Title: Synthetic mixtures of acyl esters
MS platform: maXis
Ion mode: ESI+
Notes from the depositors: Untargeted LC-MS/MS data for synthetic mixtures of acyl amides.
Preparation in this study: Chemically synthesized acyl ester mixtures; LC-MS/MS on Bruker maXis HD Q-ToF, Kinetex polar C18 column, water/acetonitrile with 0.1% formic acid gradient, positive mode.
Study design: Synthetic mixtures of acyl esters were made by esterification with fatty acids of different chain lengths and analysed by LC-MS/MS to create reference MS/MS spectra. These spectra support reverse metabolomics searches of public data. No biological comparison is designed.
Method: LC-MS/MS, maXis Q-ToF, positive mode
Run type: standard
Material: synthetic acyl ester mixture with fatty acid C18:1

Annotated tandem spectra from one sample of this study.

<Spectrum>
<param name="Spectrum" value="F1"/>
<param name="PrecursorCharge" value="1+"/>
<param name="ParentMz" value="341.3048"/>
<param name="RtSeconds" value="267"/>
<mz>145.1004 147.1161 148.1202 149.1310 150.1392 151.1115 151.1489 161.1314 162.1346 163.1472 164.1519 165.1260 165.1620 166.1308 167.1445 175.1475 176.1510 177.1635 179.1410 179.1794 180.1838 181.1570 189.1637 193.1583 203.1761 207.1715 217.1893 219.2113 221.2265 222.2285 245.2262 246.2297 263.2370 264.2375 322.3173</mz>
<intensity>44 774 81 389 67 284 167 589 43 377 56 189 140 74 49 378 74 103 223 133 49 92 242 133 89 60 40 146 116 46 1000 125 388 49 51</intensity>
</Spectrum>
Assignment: Likely formula C21H40O3 ([M+H]+, ion C21H41O3+). Confidence 1.00.
Peak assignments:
  m/z 145.1004 C11H13+
  m/z 147.1161 C11H15+
  m/z 151.1115 C10H15O+
  m/z 161.1314 C12H17+
  m/z 163.1472 C12H19+
  m/z 175.1475 C13H19+
  m/z 177.1635 C13H21+
  m/z 179.1794 C13H23+
  m/z 221.2265 C16H29+
  m/z 245.2262 C18H29+ (loss of C3H12O3)
  m/z 263.2370 C18H31O+ (loss of C3H10O2)
Structure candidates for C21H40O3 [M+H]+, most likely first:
  12-propan-2-yloxyoctadec-9-enoic acid, CCCCCCC(CC=CCCCCCCCC(=O)O)OC(C)C: 7%
  something else: 93%

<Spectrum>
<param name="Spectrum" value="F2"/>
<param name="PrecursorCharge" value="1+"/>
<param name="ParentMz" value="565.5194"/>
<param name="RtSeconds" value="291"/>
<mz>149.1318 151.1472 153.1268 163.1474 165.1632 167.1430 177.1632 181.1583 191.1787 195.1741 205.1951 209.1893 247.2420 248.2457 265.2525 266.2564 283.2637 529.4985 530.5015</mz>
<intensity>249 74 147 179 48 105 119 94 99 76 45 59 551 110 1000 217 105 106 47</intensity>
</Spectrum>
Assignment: Composition C36H69O4+; not identified further. Likely class: Fatty Acyls. Confidence 1.00.
Peak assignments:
  m/z 149.1318 C11H17+
  m/z 151.1472 C11H19+
  m/z 153.1268 C10H17O+
  m/z 163.1474 C12H19+
  m/z 165.1632 C12H21+
  m/z 167.1430 C11H19O+
  m/z 177.1632 C13H21+
  m/z 181.1583 C12H21O+
  m/z 191.1787 C14H23+
  m/z 195.1741 C13H23O+
  m/z 205.1951 C15H25+
  m/z 209.1893 C14H25O+
  m/z 247.2420 C18H31+
  m/z 265.2525 C18H33O+
  m/z 283.2637 C18H35O2+
  m/z 529.4985 C36H65O2+ (loss of 2 H2O)

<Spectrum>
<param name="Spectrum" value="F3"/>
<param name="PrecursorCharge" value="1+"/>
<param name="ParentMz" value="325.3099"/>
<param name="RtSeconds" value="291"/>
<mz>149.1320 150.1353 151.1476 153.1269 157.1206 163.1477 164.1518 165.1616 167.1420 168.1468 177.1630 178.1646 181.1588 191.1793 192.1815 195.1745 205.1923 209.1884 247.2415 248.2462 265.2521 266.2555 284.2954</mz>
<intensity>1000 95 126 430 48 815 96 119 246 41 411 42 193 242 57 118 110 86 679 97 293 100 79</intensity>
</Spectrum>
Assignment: Likely formula C21H40O2 ([M+H]+, ion C21H41O2+). Likely class: Fatty Acyls. Confidence 0.91.
Peak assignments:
  m/z 149.1320 C11H17+
  m/z 151.1476 C11H19+
  m/z 153.1269 C10H17O+
  m/z 163.1477 C12H19+
  m/z 167.1420 C11H19O+
  m/z 177.1630 C13H21+
  m/z 181.1588 C12H21O+
  m/z 195.1745 C13H23O+
  m/z 247.2415 C18H31+ (loss of C3H10O2)
  m/z 265.2521 C18H33O+ (loss of C3H8O)

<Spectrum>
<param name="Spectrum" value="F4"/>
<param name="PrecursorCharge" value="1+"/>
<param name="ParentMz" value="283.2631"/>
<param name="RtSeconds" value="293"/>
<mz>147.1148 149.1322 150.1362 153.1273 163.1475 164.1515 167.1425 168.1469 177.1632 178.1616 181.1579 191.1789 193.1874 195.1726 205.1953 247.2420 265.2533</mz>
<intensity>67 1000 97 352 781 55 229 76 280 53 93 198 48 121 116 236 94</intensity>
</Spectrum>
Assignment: Likely formula C18H34O2 ([M+H]+, ion C18H35O2+). Likely class: Fatty Acyls. Confidence 0.99.
Peak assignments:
  m/z 149.1322 C11H17+
  m/z 153.1273 C10H17O+
  m/z 167.1425 C11H19O+
  m/z 181.1579 C12H21O+
  m/z 205.1953 C15H25+ (loss of C3H10O2)
  m/z 247.2420 C18H31+ (loss of 2 H2O)

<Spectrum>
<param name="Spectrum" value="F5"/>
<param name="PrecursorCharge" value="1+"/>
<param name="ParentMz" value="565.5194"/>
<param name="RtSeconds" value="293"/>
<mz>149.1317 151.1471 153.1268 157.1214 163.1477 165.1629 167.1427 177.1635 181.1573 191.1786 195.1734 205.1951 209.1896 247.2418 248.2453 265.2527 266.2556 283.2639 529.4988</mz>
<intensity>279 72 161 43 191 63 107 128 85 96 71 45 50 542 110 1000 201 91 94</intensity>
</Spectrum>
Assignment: Composition C36H69O4+; not identified further. Likely class: Fatty Acyls. Confidence 1.00.
Peak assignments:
  m/z 149.1317 C11H17+
  m/z 151.1471 C11H19+
  m/z 153.1268 C10H17O+
  m/z 157.1214 C9H17O2+
  m/z 163.1477 C12H19+
  m/z 165.1629 C12H21+
  m/z 167.1427 C11H19O+
  m/z 177.1635 C13H21+
  m/z 181.1573 C12H21O+
  m/z 191.1786 C14H23+
  m/z 195.1734 C13H23O+
  m/z 205.1951 C15H25+
  m/z 209.1896 C14H25O+
  m/z 247.2418 C18H31+
  m/z 265.2527 C18H33O+
  m/z 529.4988 C36H65O2+ (loss of 2 H2O)

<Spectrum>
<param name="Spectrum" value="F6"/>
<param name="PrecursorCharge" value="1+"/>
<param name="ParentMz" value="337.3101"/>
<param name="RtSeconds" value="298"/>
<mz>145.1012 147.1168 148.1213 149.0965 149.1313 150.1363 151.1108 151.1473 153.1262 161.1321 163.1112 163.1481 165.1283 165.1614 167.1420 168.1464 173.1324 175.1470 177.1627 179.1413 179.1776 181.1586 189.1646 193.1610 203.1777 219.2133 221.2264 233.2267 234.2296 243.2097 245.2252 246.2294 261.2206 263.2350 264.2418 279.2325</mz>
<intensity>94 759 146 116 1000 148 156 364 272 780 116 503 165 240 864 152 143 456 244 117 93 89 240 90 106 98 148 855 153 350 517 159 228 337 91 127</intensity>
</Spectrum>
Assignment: Composition C22H41O2+; not identified further. Likely class: Fatty Acyls. Confidence 1.00.
Peak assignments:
  m/z 145.1012 C11H13+
  m/z 147.1168 C11H15+
  m/z 149.0965 C10H13O+
  m/z 149.1313 C11H17+
  m/z 151.1108 C10H15O+
  m/z 151.1473 C11H19+
  m/z 153.1262 C10H17O+
  m/z 161.1321 C12H17+
  m/z 163.1112 C11H15O+
  m/z 163.1481 C12H19+
  m/z 167.1420 C11H19O+
  m/z 173.1324 C13H17+
  m/z 175.1470 C13H19+
  m/z 177.1627 C13H21+
  m/z 181.1586 C12H21O+
  m/z 221.2264 C16H29+
  m/z 233.2267 C17H29+

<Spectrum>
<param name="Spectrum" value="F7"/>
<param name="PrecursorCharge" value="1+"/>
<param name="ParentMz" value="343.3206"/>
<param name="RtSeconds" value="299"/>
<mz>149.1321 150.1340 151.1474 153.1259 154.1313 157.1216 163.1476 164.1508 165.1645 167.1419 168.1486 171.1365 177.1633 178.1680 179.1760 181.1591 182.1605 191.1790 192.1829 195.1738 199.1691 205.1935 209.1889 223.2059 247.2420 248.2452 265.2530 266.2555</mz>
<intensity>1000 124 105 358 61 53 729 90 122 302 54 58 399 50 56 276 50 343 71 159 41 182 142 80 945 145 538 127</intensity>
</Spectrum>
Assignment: Likely formula C21H42O3 ([M+H]+, ion C21H43O3+). Confidence 0.99.
Peak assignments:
  m/z 149.1321 C11H17+
  m/z 151.1474 C11H19+
  m/z 157.1216 C9H17O2+
  m/z 163.1476 C12H19+
  m/z 167.1419 C11H19O+
  m/z 177.1633 C13H21+
  m/z 181.1591 C12H21O+
  m/z 199.1691 C12H23O2+
  m/z 247.2420 C18H31+ (loss of C3H12O3)
  m/z 265.2530 C18H33O+ (loss of C3H10O2)

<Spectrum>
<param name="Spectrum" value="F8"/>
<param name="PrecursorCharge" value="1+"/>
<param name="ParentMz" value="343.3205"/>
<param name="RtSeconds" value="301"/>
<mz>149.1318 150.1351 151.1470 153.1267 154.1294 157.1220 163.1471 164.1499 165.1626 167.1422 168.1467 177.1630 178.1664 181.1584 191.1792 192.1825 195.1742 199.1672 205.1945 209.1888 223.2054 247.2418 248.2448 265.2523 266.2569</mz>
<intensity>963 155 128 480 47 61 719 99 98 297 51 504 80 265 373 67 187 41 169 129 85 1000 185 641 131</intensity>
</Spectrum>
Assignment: Likely formula C21H42O3 ([M+H]+, ion C21H43O3+). Likely class: Fatty Acyls. Confidence 0.99.
Peak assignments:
  m/z 149.1318 C11H17+
  m/z 151.1470 C11H19+
  m/z 153.1267 C10H17O+
  m/z 157.1220 C9H17O2+
  m/z 163.1471 C12H19+
  m/z 165.1626 C12H21+
  m/z 167.1422 C11H19O+
  m/z 177.1630 C13H21+
  m/z 181.1584 C12H21O+
  m/z 247.2418 C18H31+ (loss of C3H12O3)
  m/z 265.2523 C18H33O+ (loss of C3H10O2)

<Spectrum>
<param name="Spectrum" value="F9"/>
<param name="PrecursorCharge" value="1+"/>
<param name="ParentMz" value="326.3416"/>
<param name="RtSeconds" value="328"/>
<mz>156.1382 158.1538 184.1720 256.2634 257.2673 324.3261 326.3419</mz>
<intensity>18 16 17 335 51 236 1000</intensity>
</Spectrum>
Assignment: Likely formula C21H43NO ([M+H]+, ion C21H44NO+). Confidence 0.95.
Peak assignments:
  m/z 156.1382 C9H18NO+
  m/z 158.1538 C9H20NO+
  m/z 256.2634 C16H34NO+ (loss of C5H10)
  m/z 326.3419 C21H44NO+ precursor

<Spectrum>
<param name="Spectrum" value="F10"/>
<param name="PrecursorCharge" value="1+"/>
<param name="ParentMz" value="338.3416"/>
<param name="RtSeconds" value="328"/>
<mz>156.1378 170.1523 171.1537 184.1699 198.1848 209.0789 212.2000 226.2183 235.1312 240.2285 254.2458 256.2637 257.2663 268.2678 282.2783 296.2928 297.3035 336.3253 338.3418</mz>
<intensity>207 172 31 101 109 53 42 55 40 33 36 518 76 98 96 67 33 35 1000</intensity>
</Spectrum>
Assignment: Likely formula C22H43NO ([M+H]+, ion C22H44NO+). Confidence 0.96.
Peak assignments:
  m/z 156.1378 C9H18NO+
  m/z 184.1699 C11H22NO+
  m/z 198.1848 C12H24NO+
  m/z 212.2000 C13H26NO+
  m/z 256.2637 C16H34NO+ (loss of C6H10)
  m/z 282.2783 C18H36NO+ (loss of C4H8)
  m/z 338.3418 C22H44NO+ precursor
Structure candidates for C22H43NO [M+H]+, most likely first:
  N-pentylheptadec-9-enamide, CCCCCCCC=CCCCCCCCC(=O)NCCCCC: 29%
  amylamine-C17:1, CCCCCCC=CCCCCCCCCC(=O)NCCCCC: 6%
  something else: 65%

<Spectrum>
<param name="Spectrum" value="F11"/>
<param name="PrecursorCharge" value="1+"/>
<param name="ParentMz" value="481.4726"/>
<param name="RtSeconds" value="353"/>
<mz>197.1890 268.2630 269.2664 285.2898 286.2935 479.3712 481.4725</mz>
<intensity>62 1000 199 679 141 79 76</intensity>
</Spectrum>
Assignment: Likely formula C30H60N2O2 ([M+H]+, ion C30H61N2O2+). Likely class: Fatty Acyls. Confidence 0.99.
Peak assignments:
  m/z 197.1890 C13H25O+
  m/z 268.2630 C17H34NO+
  m/z 285.2898 C17H37N2O+
  m/z 481.4725 C30H61N2O2+ precursor
Structure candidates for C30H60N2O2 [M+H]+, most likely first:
  CCCCCCCCCCCCC(=O)NCCCCNC(=O)CCCCCCCCCCCC (in silico): 13%
  something else: 87%

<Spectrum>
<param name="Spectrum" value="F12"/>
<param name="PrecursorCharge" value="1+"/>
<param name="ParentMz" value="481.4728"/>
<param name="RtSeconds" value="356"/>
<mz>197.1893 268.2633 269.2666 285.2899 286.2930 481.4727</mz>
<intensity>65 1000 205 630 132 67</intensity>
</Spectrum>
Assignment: Likely formula C30H60N2O2 ([M+H]+, ion C30H61N2O2+). Likely class: Fatty Acyls. Confidence 0.99.
Peak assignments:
  m/z 197.1893 C13H25O+
  m/z 268.2633 C17H34NO+
  m/z 285.2899 C17H37N2O+
  m/z 481.4727 C30H61N2O2+ precursor
Structure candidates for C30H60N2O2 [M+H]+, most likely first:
  CCCCCCCCCCCCC(=O)NCCCCNC(=O)CCCCCCCCCCCC (in silico): 13%
  something else: 87%

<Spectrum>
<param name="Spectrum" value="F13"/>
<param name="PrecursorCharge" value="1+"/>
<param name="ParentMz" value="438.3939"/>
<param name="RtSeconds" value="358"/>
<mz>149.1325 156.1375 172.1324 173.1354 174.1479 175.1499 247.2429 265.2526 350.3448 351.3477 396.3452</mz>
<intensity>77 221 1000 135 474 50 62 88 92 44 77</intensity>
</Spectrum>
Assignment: Composition C27H52NO3+; not identified further. Confidence 0.95.
Peak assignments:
  m/z 149.1325 C11H17+
  m/z 156.1375 C9H18NO+
  m/z 172.1324 C9H18NO2+
  m/z 174.1479 C9H20NO2+
  m/z 265.2526 C18H33O+
  m/z 396.3452 C24H46NO3+ (loss of C3H6)

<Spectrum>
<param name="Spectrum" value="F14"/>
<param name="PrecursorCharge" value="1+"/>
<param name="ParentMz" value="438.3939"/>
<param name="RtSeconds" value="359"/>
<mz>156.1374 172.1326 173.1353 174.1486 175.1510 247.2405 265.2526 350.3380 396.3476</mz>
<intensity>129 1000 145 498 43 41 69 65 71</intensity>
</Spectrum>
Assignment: Composition C27H52NO3+; not identified further. Confidence 0.95.
Peak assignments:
  m/z 156.1374 C9H18NO+
  m/z 172.1326 C9H18NO2+
  m/z 174.1486 C9H20NO2+
  m/z 247.2405 C18H31+
  m/z 265.2526 C18H33O+
  m/z 396.3476 C24H46NO3+ (loss of C3H6)

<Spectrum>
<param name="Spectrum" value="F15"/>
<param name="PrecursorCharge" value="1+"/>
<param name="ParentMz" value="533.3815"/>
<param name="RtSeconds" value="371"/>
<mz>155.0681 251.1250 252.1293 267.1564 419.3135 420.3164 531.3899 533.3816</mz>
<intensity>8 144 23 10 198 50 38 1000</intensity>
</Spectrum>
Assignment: Likely formula C30H54O6 ([M+Na]+, ion C30H54NaO6+). Confidence 0.98.
Peak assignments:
  m/z 155.0681 C6H12NaO3+
  m/z 251.1250 C12H20NaO4+
  m/z 267.1564 C13H24NaO4+
  m/z 533.3816 C30H54NaO6+ precursor

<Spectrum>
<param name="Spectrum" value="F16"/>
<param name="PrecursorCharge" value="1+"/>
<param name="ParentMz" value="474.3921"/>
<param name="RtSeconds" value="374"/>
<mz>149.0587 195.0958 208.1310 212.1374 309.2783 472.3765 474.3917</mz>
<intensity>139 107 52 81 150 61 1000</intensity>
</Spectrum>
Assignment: Composition C28H53NNaO3+; not identified further. Another ion of the same compound would help confirm this. Confidence 0.92.
Peak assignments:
  m/z 149.0587 C9H9O2+
  m/z 208.1310 C10H19NNaO2+
  m/z 309.2783 C20H37O2+
  m/z 474.3917 C28H53NNaO3+ precursor

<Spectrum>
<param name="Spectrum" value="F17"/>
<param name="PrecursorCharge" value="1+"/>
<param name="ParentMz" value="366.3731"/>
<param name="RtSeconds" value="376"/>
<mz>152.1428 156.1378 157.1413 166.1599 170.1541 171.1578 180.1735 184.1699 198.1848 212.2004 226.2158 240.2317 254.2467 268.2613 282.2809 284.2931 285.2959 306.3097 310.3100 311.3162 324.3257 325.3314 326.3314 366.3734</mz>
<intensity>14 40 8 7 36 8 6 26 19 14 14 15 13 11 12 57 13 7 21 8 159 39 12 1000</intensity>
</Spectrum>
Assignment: Likely formula C24H47NO ([M+H]+, ion C24H48NO+). Confidence 0.93.
Peak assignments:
  m/z 152.1428 C10H18N+
  m/z 156.1378 C9H18NO+
  m/z 170.1541 C10H20NO+
  m/z 180.1735 C12H22N+
  m/z 184.1699 C11H22NO+
  m/z 198.1848 C12H24NO+
  m/z 212.2004 C13H26NO+
  m/z 226.2158 C14H28NO+
  m/z 240.2317 C15H30NO+
  m/z 254.2467 C16H32NO+
  m/z 284.2931 C18H38NO+ (loss of C6H10)
  m/z 310.3100 C20H40NO+ (loss of C4H8)
  m/z 324.3257 C21H42NO+ (loss of C3H6)
  m/z 366.3734 C24H48NO+ precursor

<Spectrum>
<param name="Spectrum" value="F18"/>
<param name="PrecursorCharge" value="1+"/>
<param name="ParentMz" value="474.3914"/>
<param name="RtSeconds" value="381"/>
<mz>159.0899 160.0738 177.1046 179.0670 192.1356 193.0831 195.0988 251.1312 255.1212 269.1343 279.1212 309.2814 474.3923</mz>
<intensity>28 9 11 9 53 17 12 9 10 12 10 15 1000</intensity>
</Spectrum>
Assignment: Composition C28H53NNaO3+; not identified further. Another ion of the same compound would help confirm this. Confidence 0.92.
Peak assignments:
  m/z 160.0738 C8H11NNaO+
  m/z 179.0670 C8H12NaO3+
  m/z 192.1356 C10H19NNaO+
  m/z 193.0831 C9H14NaO3+
  m/z 195.0988 C9H16NaO3+
  m/z 474.3923 C28H53NNaO3+ precursor
